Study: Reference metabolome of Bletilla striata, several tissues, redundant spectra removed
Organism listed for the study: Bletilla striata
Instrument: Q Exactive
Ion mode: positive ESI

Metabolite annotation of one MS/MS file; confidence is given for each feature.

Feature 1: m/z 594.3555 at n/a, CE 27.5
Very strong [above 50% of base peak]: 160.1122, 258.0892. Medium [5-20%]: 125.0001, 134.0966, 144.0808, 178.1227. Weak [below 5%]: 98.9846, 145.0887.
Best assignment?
Level 4: C32H52NO7P | [M+H]+.
Peaks: 258.0892: C11H17NO4P+; 178.1227: C11H16NO+; 160.1122: C11H14N+; 144.0808: C10H10N+; 134.0966: C9H12N+; 125.0001: C2H6O4P+

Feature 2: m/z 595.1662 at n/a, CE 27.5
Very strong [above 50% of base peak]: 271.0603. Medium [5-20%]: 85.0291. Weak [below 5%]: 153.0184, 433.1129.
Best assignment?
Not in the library, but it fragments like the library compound (O=c1c(OC2OC(CO)C(O)C(O)C2O)c(-c2ccc(O)cc2)oc2cc(OC3OC(CO)C(O)C(O)C3O)cc(O)c12) offset by -15.9949 = -O. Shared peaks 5, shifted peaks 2. Formula C27H30O15, [M+H]+. Suggests one oxygen fewer (a deoxy form).
Peaks: 271.0603: C15H11O5+; 153.0184: C7H5O4+; 85.0291: C4H5O2+

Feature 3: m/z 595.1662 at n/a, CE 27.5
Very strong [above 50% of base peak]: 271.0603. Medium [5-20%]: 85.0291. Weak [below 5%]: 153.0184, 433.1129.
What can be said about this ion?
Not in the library, but it fragments like a known compound (O=c1c(OC2OC(CO)C(O)C(O)C2O)c(-c2ccc(O)cc2)oc2cc(OC3OC(CO)C(O)C(O)C3O)cc(O)c12) offset by -15.9949 = -O. 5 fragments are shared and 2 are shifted. That gives C27H30O15 ([M+H]+). Likely change: one oxygen fewer (a deoxy form).
Peaks: 271.0603: C15H11O5+; 153.0184: C7H5O4+; 85.0291: C4H5O2+

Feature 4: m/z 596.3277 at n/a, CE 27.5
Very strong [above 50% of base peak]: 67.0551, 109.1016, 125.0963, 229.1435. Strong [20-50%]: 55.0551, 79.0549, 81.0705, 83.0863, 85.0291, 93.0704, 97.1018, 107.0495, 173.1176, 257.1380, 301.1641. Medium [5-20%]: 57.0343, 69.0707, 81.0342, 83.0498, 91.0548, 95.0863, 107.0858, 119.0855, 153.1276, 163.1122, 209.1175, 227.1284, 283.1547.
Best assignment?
C27H50NO13+; most likely C27H46O13 as [M+NH4]+. No structure assigned.
Peaks: 283.1547: C15H23O5+; 229.1435: C12H21O4+; 227.1284: C12H19O4+; 209.1175: C12H17O3+; 173.1176: C9H17O3+; 163.1122: C11H15O+; 153.1276: C10H17O+; 125.0963: C8H13O+; 119.0855: C9H11+; 109.1016: C8H13+; 107.0858: C8H11+; 107.0495: C7H7O+; 97.1018: C7H13+; 95.0863: C7H11+; 93.0704: C7H9+; 91.0548: C7H7+; 85.0291: C4H5O2+; 83.0863: C6H11+; 83.0498: C5H7O+; 81.0705: C6H9+; 81.0342: C5H5O+; 79.0549: C6H7+; 69.0707: C5H9+; 67.0551: C5H7+; 57.0343: C3H5O+; 55.0551: C4H7+

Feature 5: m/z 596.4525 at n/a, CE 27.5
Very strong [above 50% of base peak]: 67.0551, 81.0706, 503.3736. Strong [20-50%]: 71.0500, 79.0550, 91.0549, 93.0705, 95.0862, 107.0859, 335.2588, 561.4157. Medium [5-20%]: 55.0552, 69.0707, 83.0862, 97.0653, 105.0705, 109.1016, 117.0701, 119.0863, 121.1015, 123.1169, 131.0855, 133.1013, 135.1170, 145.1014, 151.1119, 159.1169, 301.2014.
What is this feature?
C34H62NO7+; most likely C34H58O7 as [M+NH4]+. No structure assigned.
Peaks: 561.4157: C34H57O6+ loss of H2O + NH3; 503.3736: C31H51O5+ loss of C3H11NO2; 335.2588: C21H35O3+; 301.2014: C16H29O5+; 159.1169: C12H15+; 151.1119: C10H15O+; 145.1014: C11H13+; 135.1170: C10H15+; 133.1013: C10H13+; 131.0855: C10H11+; 123.1169: C9H15+; 121.1015: C9H13+; 119.0863: C9H11+; 117.0701: C9H9+; 109.1016: C8H13+; 107.0859: C8H11+; 105.0705: C8H9+; 97.0653: C6H9O+; 95.0862: C7H11+; 93.0705: C7H9+; 91.0549: C7H7+; 83.0862: C6H11+; 81.0706: C6H9+; 79.0550: C6H7+; 71.0500: C4H7O+; 69.0707: C5H9+; 67.0551: C5H7+; 55.0552: C4H7+

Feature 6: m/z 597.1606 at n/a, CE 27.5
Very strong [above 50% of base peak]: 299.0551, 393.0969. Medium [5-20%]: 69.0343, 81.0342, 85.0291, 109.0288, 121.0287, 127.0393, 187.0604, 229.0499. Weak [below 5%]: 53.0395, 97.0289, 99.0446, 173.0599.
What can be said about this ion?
Ion formula probably C30H29O13+.
Peaks: 393.0969: C22H17O7+; 299.0551: C16H11O6+; 229.0499: C13H9O4+; 187.0604: C8H11O5+; 127.0393: C6H7O3+; 121.0287: C7H5O2+; 109.0288: C6H5O2+; 97.0289: C5H5O2+; 85.0291: C4H5O2+; 81.0342: C5H5O+; 69.0343: C4H5O+

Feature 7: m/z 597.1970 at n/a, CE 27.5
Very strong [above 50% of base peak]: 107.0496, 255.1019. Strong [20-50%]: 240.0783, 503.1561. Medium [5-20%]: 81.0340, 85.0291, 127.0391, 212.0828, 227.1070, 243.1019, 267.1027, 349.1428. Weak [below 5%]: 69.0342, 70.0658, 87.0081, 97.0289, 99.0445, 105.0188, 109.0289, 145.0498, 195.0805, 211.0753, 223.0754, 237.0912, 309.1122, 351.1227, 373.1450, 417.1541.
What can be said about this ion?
C31H33O12+; most likely C31H32O12 as [M+H]+. No structure assigned.
Peaks: 503.1561: C25H27O11+ loss of C6H6O; 309.1122: C19H17O4+; 267.1027: C17H15O3+; 255.1019: C16H15O3+; 243.1019: C15H15O3+; 240.0783: C15H12O3+•; 237.0912: C16H13O2+; 227.1070: C15H15O2+; 211.0753: C14H11O2+; 195.0805: C14H11O+; 127.0391: C6H7O3+; 107.0496: C7H7O+; 97.0289: C5H5O2+; 85.0291: C4H5O2+; 81.0340: C5H5O+; 69.0342: C4H5O+

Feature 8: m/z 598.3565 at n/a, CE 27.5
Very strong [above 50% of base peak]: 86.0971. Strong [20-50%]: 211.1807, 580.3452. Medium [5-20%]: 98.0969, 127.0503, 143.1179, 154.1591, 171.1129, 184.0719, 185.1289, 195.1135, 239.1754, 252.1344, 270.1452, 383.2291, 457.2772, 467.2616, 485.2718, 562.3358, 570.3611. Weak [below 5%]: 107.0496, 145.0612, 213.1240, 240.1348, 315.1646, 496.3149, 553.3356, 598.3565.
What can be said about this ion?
C27H48N7O8+; most likely C27H47N7O8 as [M+H]+. No structure assigned. Likely class: Carboxylic acids and derivatives.
Peaks: 598.3565: C27H48N7O8+ (precursor); 570.3611: C26H48N7O7+ loss of CO; 562.3358: C27H44N7O6+ loss of 2 H2O; 553.3356: C26H45N6O7+ loss of CH3NO; 496.3149: C24H42N5O6+; 467.2616: C21H35N6O6+; 457.2772: C20H37N6O6+; 270.1452: C12H20N3O4+; 252.1344: C12H18N3O3+; 240.1348: C11H18N3O3+; 239.1754: C13H23N2O2+; 213.1240: C10H17N2O3+; 211.1807: C12H23N2O+; 195.1135: C10H15N2O2+; 185.1289: C9H17N2O2+; 184.0719: C7H10N3O3+; 171.1129: C8H15N2O2+; 154.1591: C10H20N+; 145.0612: C5H9N2O3+; 143.1179: C7H15N2O+; 127.0503: C5H7N2O2+; 107.0496: C7H7O+; 98.0969: C6H12N+; 86.0971: C5H12N+

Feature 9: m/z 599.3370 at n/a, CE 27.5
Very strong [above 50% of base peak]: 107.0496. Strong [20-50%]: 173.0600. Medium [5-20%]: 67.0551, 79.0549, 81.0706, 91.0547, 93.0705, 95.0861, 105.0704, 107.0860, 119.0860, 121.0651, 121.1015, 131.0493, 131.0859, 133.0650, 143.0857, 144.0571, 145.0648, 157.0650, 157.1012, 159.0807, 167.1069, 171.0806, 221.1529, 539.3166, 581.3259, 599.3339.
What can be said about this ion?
Ion formula probably C38H47O6+.
Peaks: 599.3339: C38H47O6+ (precursor); 539.3166: C36H43O4+ loss of C2H4O2; 173.0600: C11H9O2+; 171.0806: C12H11O+; 167.1069: C10H15O2+; 159.0807: C11H11O+; 157.1012: C12H13+; 157.0650: C11H9O+; 145.0648: C10H9O+; 144.0571: C10H8O+•; 143.0857: C11H11+; 133.0650: C9H9O+; 131.0859: C10H11+; 131.0493: C9H7O+; 121.1015: C9H13+; 121.0651: C8H9O+; 119.0860: C9H11+; 107.0860: C8H11+; 107.0496: C7H7O+; 105.0704: C8H9+; 95.0861: C7H11+; 93.0705: C7H9+; 91.0547: C7H7+; 81.0706: C6H9+; 79.0549: C6H7+; 67.0551: C5H7+

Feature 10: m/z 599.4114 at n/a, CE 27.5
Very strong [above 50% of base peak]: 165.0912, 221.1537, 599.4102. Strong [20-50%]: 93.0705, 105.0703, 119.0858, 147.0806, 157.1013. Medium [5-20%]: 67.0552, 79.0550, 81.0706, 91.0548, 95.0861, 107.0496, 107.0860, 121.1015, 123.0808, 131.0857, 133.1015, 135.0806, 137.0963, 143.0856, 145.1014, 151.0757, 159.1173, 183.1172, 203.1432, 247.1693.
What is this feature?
The ion is C40H55O4+. Likely class: Prenol lipids.
Peaks: 599.4102: C40H55O4+ (precursor); 247.1693: C16H23O2+; 221.1537: C14H21O2+; 203.1432: C14H19O+; 183.1172: C14H15+; 165.0912: C10H13O2+; 159.1173: C12H15+; 157.1013: C12H13+; 151.0757: C9H11O2+; 147.0806: C10H11O+; 145.1014: C11H13+; 143.0856: C11H11+; 137.0963: C9H13O+; 135.0806: C9H11O+; 133.1015: C10H13+; 131.0857: C10H11+; 123.0808: C8H11O+; 121.1015: C9H13+; 119.0858: C9H11+; 107.0860: C8H11+; 107.0496: C7H7O+; 105.0703: C8H9+; 95.0861: C7H11+; 93.0705: C7H9+; 91.0548: C7H7+; 81.0706: C6H9+; 79.0550: C6H7+; 67.0552: C5H7+

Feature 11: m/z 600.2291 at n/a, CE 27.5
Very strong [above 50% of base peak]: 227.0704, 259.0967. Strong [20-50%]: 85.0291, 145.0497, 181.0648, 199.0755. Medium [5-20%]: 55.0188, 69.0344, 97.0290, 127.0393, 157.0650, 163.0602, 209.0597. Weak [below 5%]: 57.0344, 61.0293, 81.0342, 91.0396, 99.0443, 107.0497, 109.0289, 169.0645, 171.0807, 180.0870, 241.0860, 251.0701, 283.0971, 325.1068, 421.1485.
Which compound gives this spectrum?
[M+NH4]+ of C27H34O14. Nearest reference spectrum Gnetifolin K, COc1cc(C=Cc2cc(O)cc(OC3OC(CO)C(O)C(O)C3O)c2)ccc1OC1OC(CO)C(O)C(O)C1O; the fit is partial, so an isomer is as likely. Belongs to Stilbenes.
Peaks: 259.0967: C15H15O4+; 227.0704: C14H11O3+; 209.0597: C14H9O2+; 199.0755: C13H11O2+; 181.0648: C13H9O+; 163.0602: C6H11O5+; 145.0497: C6H9O4+; 127.0393: C6H7O3+; 107.0497: C7H7O+; 97.0290: C5H5O2+; 85.0291: C4H5O2+; 69.0344: C4H5O+

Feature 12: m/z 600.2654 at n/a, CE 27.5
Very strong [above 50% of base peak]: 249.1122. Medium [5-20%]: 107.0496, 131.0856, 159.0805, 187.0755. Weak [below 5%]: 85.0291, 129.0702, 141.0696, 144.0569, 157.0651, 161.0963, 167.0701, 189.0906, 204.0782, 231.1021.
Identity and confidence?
C28H42NO13+; most likely C28H38O13 as [M+NH4]+. No structure assigned. Likely class: Lignan glycosides.
Peaks: 249.1122: C14H17O4+; 187.0755: C12H11O2+; 159.0805: C11H11O+; 131.0856: C10H11+; 129.0702: C10H9+; 107.0496: C7H7O+
Ranked candidates for C28H38O13 [M+NH4]+: Lyoniresinol 9'-glucoside, COc1cc(C2c3c(cc(OC)c(O)c3OC)CC(CO)C2COC2OC(CO)C(O)C(O)C2O)cc(OC)c1O, p=26%; Lyoniresinol 9-glucoside, COc1cc(C2c3c(cc(OC)c(O)c3OC)CC(COC3OC(CO)C(O)C(O)C3O)C2CO)cc(OC)c1O, p=7%; something else, p=67%

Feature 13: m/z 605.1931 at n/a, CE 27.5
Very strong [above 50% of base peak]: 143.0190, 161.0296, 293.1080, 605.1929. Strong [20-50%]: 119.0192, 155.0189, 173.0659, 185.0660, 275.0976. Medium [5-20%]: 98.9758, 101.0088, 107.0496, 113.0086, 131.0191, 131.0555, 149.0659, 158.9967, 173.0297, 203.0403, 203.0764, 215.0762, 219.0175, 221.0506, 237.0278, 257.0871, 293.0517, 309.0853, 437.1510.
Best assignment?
Unassigned.

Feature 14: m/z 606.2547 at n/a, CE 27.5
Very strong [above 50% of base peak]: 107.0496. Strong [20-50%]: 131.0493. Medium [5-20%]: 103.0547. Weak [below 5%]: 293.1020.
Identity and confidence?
C30H40NO12+; most likely C30H36O12 as [M+NH4]+. No structure assigned.
Peaks: 131.0493: C9H7O+; 107.0496: C7H7O+; 103.0547: C8H7+

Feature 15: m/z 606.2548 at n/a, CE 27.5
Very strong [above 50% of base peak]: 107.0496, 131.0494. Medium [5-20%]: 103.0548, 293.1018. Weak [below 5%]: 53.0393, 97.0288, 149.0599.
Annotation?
C30H40NO12+; most likely C30H36O12 as [M+NH4]+. No structure assigned.
Peaks: 149.0599: C9H9O2+; 131.0494: C9H7O+; 107.0496: C7H7O+; 103.0548: C8H7+

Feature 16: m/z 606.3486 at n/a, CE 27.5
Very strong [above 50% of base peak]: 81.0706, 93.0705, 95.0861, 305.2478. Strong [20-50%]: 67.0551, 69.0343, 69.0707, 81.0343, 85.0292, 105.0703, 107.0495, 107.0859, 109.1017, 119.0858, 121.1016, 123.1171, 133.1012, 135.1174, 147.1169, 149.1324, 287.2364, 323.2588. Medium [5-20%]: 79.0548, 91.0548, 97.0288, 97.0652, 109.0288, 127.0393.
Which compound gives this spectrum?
C29H52NO12+; most likely C29H48O12 as [M+NH4]+. No structure assigned.
Peaks: 323.2588: C20H35O3+; 305.2478: C20H33O2+; 149.1324: C11H17+; 147.1169: C11H15+; 135.1174: C10H15+; 133.1012: C10H13+; 127.0393: C6H7O3+; 123.1171: C9H15+; 121.1016: C9H13+; 119.0858: C9H11+; 109.1017: C8H13+; 109.0288: C6H5O2+; 107.0859: C8H11+; 107.0495: C7H7O+; 105.0703: C8H9+; 97.0652: C6H9O+; 97.0288: C5H5O2+; 95.0861: C7H11+; 93.0705: C7H9+; 91.0548: C7H7+; 85.0292: C4H5O2+; 81.0706: C6H9+; 81.0343: C5H5O+; 79.0548: C6H7+; 69.0707: C5H9+; 69.0343: C4H5O+; 67.0551: C5H7+

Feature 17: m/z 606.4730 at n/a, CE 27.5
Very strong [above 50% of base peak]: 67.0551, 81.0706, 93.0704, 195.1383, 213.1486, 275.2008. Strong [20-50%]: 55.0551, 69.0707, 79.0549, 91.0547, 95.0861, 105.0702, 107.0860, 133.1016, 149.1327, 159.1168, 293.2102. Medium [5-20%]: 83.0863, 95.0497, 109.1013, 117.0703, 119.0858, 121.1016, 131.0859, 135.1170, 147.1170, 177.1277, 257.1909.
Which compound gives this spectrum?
C36H64NO6+; most likely C36H60O6 as [M+NH4]+. No structure assigned.
Peaks: 275.2008: C18H27O2+; 257.1909: C18H25O+; 213.1486: C12H21O3+; 195.1383: C12H19O2+; 177.1277: C12H17O+; 159.1168: C12H15+; 149.1327: C11H17+; 147.1170: C11H15+; 135.1170: C10H15+; 133.1016: C10H13+; 131.0859: C10H11+; 121.1016: C9H13+; 119.0858: C9H11+; 117.0703: C9H9+; 109.1013: C8H13+; 107.0860: C8H11+; 105.0702: C8H9+; 95.0861: C7H11+; 95.0497: C6H7O+; 93.0704: C7H9+; 91.0547: C7H7+; 83.0863: C6H11+; 81.0706: C6H9+; 79.0549: C6H7+; 69.0707: C5H9+; 67.0551: C5H7+; 55.0551: C4H7+

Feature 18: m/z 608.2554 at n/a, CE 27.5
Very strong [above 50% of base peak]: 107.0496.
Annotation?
Ion formula probably C26H42NO15+.
Peaks: 107.0496: C7H7O+
Ranked candidates for C26H38O15 [M+NH4]+: CC(=O)OCC1OC(OCC2OC3OC(C)(C)OC3C3OC(C)(C)OC23)C(OC(C)=O)C(OC(C)=O)C1OC(C)=O, p=20%; CC(=O)OCC1OC(OCC2OC(C)(C)OC3C2OC2OC(C)(C)OC23)C(OC(C)=O)C(OC(C)=O)C1OC(C)=O, p=3%; CC(=O)OC1COC(OCC2OC3OC(C)(C)OC3C3OC(C)(C)OC23)C(OC(C)=O)C(OC(C)=O)C1OC(C)=O, p=3%; something else, p=74%

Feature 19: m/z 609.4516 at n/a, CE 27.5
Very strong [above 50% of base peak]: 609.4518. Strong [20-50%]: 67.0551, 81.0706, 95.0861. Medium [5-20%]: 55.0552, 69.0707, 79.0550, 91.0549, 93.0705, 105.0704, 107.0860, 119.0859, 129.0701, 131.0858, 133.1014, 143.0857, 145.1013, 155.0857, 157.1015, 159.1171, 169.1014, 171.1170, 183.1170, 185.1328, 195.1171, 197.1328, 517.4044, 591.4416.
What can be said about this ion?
The ion is C39H61O5+.
Peaks: 609.4518: C39H61O5+ (precursor); 591.4416: C39H59O4+ loss of H2O; 517.4044: C36H53O2+ loss of C3H8O3; 197.1328: C15H17+; 195.1171: C15H15+; 185.1328: C14H17+; 183.1170: C14H15+; 171.1170: C13H15+; 169.1014: C13H13+; 159.1171: C12H15+; 157.1015: C12H13+; 155.0857: C12H11+; 145.1013: C11H13+; 143.0857: C11H11+; 133.1014: C10H13+; 131.0858: C10H11+; 129.0701: C10H9+; 119.0859: C9H11+; 107.0860: C8H11+; 105.0704: C8H9+; 95.0861: C7H11+; 93.0705: C7H9+; 91.0549: C7H7+; 81.0706: C6H9+; 79.0550: C6H7+; 69.0707: C5H9+; 67.0551: C5H7+; 55.0552: C4H7+

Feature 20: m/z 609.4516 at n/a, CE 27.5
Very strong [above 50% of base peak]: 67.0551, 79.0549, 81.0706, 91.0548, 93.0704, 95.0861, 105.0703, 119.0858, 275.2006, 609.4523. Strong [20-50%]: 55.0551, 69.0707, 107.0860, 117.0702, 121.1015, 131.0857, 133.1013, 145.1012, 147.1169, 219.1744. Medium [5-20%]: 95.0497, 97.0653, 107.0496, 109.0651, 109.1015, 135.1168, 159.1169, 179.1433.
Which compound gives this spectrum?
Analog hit: DG 36:6 | [M+H-H2O]+ | delta +13.9793 | +O -H2. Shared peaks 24, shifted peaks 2. That gives C39H61O5+. The scaffold is a hypothesis.
Peaks: 609.4523: C39H61O5+ (precursor); 275.2006: C18H27O2+; 159.1169: C12H15+; 147.1169: C11H15+; 145.1012: C11H13+; 135.1168: C10H15+; 133.1013: C10H13+; 131.0857: C10H11+; 121.1015: C9H13+; 119.0858: C9H11+; 117.0702: C9H9+; 109.1015: C8H13+; 109.0651: C7H9O+; 107.0860: C8H11+; 107.0496: C7H7O+; 105.0703: C8H9+; 97.0653: C6H9O+; 95.0861: C7H11+; 95.0497: C6H7O+; 93.0704: C7H9+; 91.0548: C7H7+; 81.0706: C6H9+; 79.0549: C6H7+

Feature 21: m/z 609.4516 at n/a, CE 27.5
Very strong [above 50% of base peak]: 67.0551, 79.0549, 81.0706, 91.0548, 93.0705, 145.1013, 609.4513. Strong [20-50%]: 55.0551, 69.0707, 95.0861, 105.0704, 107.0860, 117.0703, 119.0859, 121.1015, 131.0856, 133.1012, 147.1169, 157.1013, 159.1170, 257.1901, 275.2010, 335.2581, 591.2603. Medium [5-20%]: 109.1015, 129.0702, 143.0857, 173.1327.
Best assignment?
The ion is C39H61O5+.
Peaks: 609.4513: C39H61O5+ (precursor); 335.2581: C21H35O3+; 275.2010: C18H27O2+; 257.1901: C18H25O+; 173.1327: C13H17+; 159.1170: C12H15+; 157.1013: C12H13+; 147.1169: C11H15+; 145.1013: C11H13+; 143.0857: C11H11+; 133.1012: C10H13+; 131.0856: C10H11+; 129.0702: C10H9+; 121.1015: C9H13+; 119.0859: C9H11+; 117.0703: C9H9+; 109.1015: C8H13+; 107.0860: C8H11+; 105.0704: C8H9+; 95.0861: C7H11+; 93.0705: C7H9+; 91.0548: C7H7+; 81.0706: C6H9+; 79.0549: C6H7+; 69.0707: C5H9+; 67.0551: C5H7+; 55.0551: C4H7+

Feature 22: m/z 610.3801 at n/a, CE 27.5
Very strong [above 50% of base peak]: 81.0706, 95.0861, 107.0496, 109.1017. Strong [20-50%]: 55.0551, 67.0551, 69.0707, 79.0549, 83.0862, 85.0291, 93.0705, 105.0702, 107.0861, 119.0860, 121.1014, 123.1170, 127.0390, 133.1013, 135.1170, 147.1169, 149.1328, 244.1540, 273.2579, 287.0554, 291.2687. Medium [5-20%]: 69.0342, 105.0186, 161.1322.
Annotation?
C29H56NO12+; most likely C29H52O12 as [M+NH4]+. No structure assigned.
Peaks: 291.2687: C20H35O+; 287.0554: C15H11O6+; 273.2579: C20H33+; 161.1322: C12H17+; 149.1328: C11H17+; 147.1169: C11H15+; 135.1170: C10H15+; 133.1013: C10H13+; 127.0390: C6H7O3+; 123.1170: C9H15+; 121.1014: C9H13+; 119.0860: C9H11+; 109.1017: C8H13+; 107.0861: C8H11+; 107.0496: C7H7O+; 105.0702: C8H9+; 105.0186: C3H5O4+; 95.0861: C7H11+; 93.0705: C7H9+; 85.0291: C4H5O2+; 83.0862: C6H11+; 81.0706: C6H9+; 79.0549: C6H7+; 69.0707: C5H9+; 69.0342: C4H5O+; 67.0551: C5H7+; 55.0551: C4H7+
